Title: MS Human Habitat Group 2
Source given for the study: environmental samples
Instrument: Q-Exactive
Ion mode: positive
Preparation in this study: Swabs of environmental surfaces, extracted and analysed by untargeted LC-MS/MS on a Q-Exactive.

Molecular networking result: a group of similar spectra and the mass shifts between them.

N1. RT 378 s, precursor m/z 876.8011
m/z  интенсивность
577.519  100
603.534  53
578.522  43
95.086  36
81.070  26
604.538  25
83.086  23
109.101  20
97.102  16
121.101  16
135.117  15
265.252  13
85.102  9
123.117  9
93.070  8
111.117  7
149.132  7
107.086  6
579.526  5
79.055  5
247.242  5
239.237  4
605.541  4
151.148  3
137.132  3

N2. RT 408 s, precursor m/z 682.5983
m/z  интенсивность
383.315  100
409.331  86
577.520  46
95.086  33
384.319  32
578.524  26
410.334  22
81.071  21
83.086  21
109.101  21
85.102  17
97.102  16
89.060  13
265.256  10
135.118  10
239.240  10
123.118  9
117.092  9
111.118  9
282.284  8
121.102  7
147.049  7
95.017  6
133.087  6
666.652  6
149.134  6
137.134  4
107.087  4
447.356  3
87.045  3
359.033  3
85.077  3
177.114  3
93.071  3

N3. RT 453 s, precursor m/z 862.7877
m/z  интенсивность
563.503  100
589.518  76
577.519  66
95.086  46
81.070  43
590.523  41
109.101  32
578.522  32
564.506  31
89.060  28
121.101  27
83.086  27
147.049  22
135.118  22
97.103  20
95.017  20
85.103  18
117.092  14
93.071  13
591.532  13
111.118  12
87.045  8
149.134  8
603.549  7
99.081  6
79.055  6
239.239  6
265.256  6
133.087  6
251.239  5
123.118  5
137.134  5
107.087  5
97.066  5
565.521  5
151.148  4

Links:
N2 to N1: +194.203, +C14H26
N3 to N1: +14.013, +CH2

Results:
N1: triacylglycerol; TG 52:2; C55H102O6; [M+NH4]+. Sum composition; the individual chains are not resolved.
N2: Assigned ions: 409.331 C25H45O4+, 383.315 C23H43O4+. C41H80NO6+; most likely C41H76O6 as [M+NH4]+. No structure assigned. Class: Glycerolipids. (p = 0.99)
N3: Peaks explained: 577.519 C37H69O4+, 563.503 C36H67O4+, 121.101 C9H13+, 109.101 C8H13+, 95.086 C7H11+, 81.070 C6H9+. Lipid: TG 51:2 (C54H100O6, [M+NH4]+). Sum composition; the individual chains are not resolved.
